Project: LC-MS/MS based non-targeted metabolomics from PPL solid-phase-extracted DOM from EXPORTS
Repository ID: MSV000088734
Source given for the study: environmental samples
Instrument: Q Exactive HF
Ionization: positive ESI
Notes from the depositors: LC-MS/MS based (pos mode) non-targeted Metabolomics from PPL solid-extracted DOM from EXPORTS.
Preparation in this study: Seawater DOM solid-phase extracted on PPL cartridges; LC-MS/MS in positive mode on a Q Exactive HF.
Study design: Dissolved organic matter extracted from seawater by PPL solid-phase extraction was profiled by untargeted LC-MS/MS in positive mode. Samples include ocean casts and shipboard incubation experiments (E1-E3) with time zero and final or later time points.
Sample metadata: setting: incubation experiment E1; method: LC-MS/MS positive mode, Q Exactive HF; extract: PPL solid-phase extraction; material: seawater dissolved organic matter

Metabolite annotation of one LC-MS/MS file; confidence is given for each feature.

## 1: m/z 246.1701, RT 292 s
1) 69.0705 4 C5H9+
2) 71.0498 6 C4H7O+
3) 71.0862 5 C5H11+
4) 88.1126 28 C5H14N+
5) 96.0812 3
6) 99.0446 7 C5H7O2+
7) 113.0598 2
8) 114.0917 100 C6H12NO+
9) 146.1175 4
10) 159.0647 2
11) 168.1384 3
12) 186.1493 11 C10H20NO2+ (C2H4O2 lost)
13) 196.1334 7 C11H18NO2+ (CH6O2 lost)
14) 228.1594 6 C12H22NO3+ (H2O lost)
Result: Composition C12H24NO4+; not identified further.

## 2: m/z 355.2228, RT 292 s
1) 69.0705 3
2) 83.0497 8 C5H7O+
3) 96.0813 6 C6H10N+
4) 111.0443 3
5) 114.0917 100 C6H12NO+
6) 132.1021 7 C6H14NO2+
7) 178.1232 3
8) 196.1334 11 C11H18NO2+
9) 223.1444 2
10) 224.1282 26 C12H18NO3+
11) 228.1596 6 C12H22NO3+
12) 309.2173 8 C17H29N2O3+ (CH2O2 lost)
13) 337.2147 2
14) 355.2222 4 C18H31N2O5+ (precursor)
Result: Composition C18H31N2O5+; not identified further. Class: Fatty Acyls.

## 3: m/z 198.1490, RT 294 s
1) 71.0862 27 C5H11+
2) 82.0657 3
3) 83.0497 3
4) 85.0654 6 C5H9O+
5) 88.1126 14 C5H14N+
6) 100.0761 3
7) 111.0444 4
8) 152.1434 5 C10H18N+ (CH2O2 lost)
9) 156.1384 2
10) 170.1539 100 C10H20NO+ (CO lost)
11) 180.1383 2
12) 198.1489 17 C11H20NO2+ (precursor)
Result: Composition C11H20NO2+; not identified further.

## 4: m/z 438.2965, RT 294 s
1) 98.0605 12 C5H8NO+
2) 110.0604 11 C6H8NO+
3) 114.0916 69 C6H12NO+
4) 132.1020 9 C6H14NO2+
5) 152.1070 93 C9H14NO+
6) 176.1071 29 C11H14NO+
7) 193.1336 12 C11H17N2O+
8) 194.1176 100 C11H16NO2+
9) 227.1753 14 C12H23N2O2+
10) 228.1594 46 C12H22NO3+
11) 245.1860 16 C12H25N2O3+
12) 306.2176 8 C17H28N3O2+
13) 420.2859 6 C23H38N3O4+ (H2O lost)
14) 438.2961 12 C23H40N3O5+ (precursor)
Result: Ion C23H40N3O5+, likely [M+H]+ of C23H39N3O5; structure open.

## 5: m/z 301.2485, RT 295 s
1) 69.0705 11 C5H9+
2) 71.0861 7 C5H11+
3) 86.0969 47 C5H12N+
4) 88.1126 19 C5H14N+
5) 104.1073 8 C5H14NO+
6) 111.0444 9 C6H7O2+
7) 128.0708 9 C6H10NO2+
8) 168.1383 14 C10H18NO+
9) 170.1539 80 C10H20NO+
10) 186.1489 16 C10H20NO2+
11) 196.1332 33
12) 198.1488 100 C11H20NO2+
13) 214.1437 48 C11H20NO3+ (C5H13N lost)
14) 301.2484 15 C16H33N2O3+ (precursor)
Result: Composition C16H33N2O3+; not identified further.
